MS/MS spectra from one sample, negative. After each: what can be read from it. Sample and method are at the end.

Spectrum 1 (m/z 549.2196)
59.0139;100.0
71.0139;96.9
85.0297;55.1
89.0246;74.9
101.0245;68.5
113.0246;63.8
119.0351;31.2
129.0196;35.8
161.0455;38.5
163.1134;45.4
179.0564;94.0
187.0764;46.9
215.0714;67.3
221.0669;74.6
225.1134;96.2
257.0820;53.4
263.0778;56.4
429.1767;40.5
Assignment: Likely formula C24H38O14 ([M-H]-, ion C24H37O14-). Confidence 0.99. Collision energy 27.5.

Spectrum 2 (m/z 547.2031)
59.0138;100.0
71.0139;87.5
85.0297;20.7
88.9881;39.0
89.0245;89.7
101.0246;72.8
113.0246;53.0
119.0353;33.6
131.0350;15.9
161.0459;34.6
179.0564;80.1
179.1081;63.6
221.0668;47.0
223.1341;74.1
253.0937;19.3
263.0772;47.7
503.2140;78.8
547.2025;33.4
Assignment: The ion is C24H35O14-. Confidence 0.99. Collision energy 27.5.

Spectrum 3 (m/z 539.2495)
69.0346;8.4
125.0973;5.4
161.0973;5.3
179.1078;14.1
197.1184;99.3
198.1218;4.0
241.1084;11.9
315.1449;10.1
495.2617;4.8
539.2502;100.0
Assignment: Likely formula C27H40O11 ([M-H]-, ion C27H39O11-). Confidence 0.95. Collision energy 27.5.

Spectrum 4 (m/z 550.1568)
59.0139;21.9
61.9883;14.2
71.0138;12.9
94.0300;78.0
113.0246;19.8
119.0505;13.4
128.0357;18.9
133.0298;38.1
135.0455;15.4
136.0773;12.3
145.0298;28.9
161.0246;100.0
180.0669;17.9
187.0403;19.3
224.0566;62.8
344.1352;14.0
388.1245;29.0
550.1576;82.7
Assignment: Ion formula probably C25H28NO13-. Confidence 0.90. Collision energy 27.5.

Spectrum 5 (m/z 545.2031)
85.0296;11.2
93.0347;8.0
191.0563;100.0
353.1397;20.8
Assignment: C28H33O11- fits the precursor and fragments; [M-H]- of C28H34O11. Structure not assigned. Collision energy 27.5.

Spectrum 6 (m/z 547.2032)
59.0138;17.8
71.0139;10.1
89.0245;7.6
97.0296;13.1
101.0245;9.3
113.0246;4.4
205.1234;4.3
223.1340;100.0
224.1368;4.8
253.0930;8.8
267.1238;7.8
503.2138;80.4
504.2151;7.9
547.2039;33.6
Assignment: Ion formula probably C24H35O14-. Confidence 0.86. Collision energy 27.5.

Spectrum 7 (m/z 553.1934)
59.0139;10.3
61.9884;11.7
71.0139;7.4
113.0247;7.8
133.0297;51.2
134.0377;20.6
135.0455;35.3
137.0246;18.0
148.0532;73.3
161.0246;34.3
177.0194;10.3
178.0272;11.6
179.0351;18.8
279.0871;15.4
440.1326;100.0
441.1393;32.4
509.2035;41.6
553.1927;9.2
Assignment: The ion is C26H33O13-. Confidence 0.92. Collision energy 27.5.

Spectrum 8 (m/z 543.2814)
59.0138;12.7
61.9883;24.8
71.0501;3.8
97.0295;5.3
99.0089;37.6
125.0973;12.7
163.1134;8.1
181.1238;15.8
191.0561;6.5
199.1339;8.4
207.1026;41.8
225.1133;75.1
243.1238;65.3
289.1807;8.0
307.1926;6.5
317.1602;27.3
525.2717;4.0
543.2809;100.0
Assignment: The ion is C27H43O11-. Confidence 0.99. Collision energy 27.5.

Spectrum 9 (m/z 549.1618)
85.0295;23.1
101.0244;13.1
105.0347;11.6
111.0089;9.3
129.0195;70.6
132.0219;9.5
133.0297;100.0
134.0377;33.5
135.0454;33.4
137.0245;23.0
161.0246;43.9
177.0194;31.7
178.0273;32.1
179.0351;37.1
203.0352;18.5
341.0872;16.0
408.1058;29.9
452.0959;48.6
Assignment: Likely formula C26H30O13 ([M-H]-, ion C26H29O13-). Confidence 0.98. Collision energy 27.5.

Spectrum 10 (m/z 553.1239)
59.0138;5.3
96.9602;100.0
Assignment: Likely formula C21H30O15S ([M-H]-, ion C21H29O15S-). Confidence 0.94. Collision energy 27.5.

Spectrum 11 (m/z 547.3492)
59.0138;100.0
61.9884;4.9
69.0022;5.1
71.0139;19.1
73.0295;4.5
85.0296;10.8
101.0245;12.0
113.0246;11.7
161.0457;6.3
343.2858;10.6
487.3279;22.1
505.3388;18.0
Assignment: The ion is C28H51O10-. Confidence 0.99. Collision energy 27.5.

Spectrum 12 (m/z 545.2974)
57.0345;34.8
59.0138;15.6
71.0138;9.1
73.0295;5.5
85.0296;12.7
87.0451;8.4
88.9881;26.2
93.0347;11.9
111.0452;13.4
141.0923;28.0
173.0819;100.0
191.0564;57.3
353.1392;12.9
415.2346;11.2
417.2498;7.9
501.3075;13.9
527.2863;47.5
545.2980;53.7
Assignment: Likely formula C27H46O11 ([M-H]-, ion C27H45O11-). Confidence 0.98. Collision energy 27.5.

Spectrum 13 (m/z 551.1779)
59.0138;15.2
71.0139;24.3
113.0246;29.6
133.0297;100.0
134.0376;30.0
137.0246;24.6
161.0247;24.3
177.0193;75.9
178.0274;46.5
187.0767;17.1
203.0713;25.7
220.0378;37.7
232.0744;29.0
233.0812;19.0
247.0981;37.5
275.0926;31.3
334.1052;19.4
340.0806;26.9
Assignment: The ion is C26H31O13-. Confidence 0.99. Collision energy 27.5.

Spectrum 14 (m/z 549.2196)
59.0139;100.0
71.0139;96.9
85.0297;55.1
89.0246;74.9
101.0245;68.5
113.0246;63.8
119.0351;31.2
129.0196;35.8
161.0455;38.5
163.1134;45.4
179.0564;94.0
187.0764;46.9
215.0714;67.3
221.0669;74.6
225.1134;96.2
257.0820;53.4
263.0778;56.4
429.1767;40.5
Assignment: Likely formula C24H38O14 ([M-H]-, ion C24H37O14-). Confidence 0.99. Collision energy 27.5.

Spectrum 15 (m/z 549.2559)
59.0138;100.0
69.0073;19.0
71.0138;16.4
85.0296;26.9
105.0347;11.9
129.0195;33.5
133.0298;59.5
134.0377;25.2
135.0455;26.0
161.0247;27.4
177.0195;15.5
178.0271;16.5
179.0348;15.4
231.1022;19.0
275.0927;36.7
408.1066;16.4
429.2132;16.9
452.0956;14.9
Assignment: Ion formula probably C25H41O13-. Confidence 0.63. Collision energy 27.5.

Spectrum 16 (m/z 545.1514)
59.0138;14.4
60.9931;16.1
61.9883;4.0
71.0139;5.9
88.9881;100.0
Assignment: Likely formula C23H30O15 ([M-H]-, ion C23H29O15-). Confidence 0.84. Collision energy 27.5.

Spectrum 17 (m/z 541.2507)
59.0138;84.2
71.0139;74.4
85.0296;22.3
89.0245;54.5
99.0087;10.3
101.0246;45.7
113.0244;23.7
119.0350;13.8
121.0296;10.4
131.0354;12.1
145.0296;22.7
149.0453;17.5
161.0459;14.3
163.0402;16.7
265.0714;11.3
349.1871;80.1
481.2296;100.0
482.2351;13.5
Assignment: The ion is C23H41O14-. Confidence 1.00. Collision energy 27.5.

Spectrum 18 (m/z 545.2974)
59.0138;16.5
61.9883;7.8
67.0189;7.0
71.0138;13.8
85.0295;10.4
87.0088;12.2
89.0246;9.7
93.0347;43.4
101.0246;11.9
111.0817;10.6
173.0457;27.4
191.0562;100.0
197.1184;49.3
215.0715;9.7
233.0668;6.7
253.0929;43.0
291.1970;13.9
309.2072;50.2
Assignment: The ion is C27H45O11-. Confidence 0.99. Collision energy 27.5.

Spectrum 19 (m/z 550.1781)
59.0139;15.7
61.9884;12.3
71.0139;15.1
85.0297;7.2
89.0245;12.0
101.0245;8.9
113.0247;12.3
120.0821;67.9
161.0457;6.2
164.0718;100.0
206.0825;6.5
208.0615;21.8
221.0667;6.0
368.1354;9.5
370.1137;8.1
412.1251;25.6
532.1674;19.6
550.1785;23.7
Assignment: Ion formula probably C22H32NO15-. Confidence 0.86. Collision energy 27.5.

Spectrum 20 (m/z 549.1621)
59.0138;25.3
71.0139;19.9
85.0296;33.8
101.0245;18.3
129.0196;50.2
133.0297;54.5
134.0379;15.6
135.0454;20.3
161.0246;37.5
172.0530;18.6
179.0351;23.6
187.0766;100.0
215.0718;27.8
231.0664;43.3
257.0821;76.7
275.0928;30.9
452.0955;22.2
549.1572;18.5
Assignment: Likely formula C26H30O13 ([M-H]-, ion C26H29O13-). Confidence 0.84. Collision energy 27.5.

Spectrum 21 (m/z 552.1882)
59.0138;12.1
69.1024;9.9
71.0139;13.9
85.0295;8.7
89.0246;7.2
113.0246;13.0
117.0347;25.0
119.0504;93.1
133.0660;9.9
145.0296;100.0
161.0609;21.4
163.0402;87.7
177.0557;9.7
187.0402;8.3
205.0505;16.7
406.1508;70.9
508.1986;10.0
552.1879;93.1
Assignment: The ion is C29H30NO10-. Confidence 0.97. Collision energy 27.5.

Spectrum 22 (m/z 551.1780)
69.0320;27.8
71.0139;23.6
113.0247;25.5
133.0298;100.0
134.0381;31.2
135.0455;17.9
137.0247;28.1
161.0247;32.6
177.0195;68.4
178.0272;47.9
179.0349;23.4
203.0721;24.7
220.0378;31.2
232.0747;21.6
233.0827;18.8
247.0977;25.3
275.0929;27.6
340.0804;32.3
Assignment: The ion is C26H31O13-. Confidence 0.99. Collision energy 27.5.

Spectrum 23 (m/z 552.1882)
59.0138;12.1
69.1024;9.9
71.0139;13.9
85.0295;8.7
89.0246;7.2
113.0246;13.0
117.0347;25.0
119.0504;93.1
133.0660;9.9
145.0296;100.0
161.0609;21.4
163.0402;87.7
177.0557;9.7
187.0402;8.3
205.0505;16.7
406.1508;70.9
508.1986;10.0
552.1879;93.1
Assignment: The ion is C29H30NO10-. Confidence 0.97. Collision energy 27.5.

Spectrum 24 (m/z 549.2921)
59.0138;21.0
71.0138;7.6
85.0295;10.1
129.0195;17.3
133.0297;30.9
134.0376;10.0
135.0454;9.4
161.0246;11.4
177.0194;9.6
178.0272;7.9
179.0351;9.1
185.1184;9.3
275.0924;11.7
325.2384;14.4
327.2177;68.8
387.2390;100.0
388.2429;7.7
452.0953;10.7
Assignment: Likely formula C26H46O12 ([M-H]-, ion C26H45O12-). Confidence 0.92. Collision energy 27.5.

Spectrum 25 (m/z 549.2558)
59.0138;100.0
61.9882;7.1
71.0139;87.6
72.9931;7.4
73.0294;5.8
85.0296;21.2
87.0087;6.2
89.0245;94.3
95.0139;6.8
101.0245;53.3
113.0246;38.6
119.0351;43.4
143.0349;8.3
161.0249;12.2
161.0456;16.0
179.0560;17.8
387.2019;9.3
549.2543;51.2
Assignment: The ion is C25H41O13-. Confidence 1.00. Collision energy 27.5.

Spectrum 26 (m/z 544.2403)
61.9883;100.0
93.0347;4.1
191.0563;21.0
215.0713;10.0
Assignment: The ion is best explained as C25H38NO12-. Collision energy 27.5.

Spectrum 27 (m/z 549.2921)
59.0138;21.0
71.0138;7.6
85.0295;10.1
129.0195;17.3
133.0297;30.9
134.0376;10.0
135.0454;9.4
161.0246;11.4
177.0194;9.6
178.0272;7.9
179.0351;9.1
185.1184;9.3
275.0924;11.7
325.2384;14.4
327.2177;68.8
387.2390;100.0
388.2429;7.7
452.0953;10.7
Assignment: Likely formula C26H46O12 ([M-H]-, ion C26H45O12-). Confidence 0.92. Collision energy 27.5.

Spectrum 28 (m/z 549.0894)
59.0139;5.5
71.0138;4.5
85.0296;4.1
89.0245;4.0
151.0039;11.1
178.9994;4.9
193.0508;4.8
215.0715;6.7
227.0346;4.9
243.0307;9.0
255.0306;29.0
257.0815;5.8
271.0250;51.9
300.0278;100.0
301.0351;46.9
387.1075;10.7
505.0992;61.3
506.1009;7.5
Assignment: Likely formula C24H22O15 ([M-H]-, ion C24H21O15-). Class: Flavonoids. Confidence 0.97. Collision energy 27.5.
Structure candidates for C24H22O15 [M-H]-, most likely first: 30% Quercetin 3-O-malonylglucoside, O=C(O)CC(=O)OCC1OC(Oc2c(-c3ccc(O)c(O)c3)oc3cc(O)cc(O)c3c2=O)C(O)C(O)C1O; 8% O=C(O)CC(=O)OC1C(Oc2c(-c3ccc(O)c(O)c3)oc3cc(O)cc(O)c3c2=O)OC(CO)C(O)C1O; 6% O=C(O)CC(=O)OC1C(O)C(CO)OC(Oc2c(-c3ccc(O)c(O)c3)oc3cc(O)cc(O)c3c2=O)C1O; 56% none of these

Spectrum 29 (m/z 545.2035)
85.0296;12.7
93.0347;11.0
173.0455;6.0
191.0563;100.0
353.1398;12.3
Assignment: Formula only (level 4): C28H34O11, [M-H]-. Collision energy 27.5.

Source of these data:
Study organism: Lygodium japonicum
Instrument: Q Exactive
Project: Reference metabolome of Lygodium japonicum, several tissues, redundant spectra removed
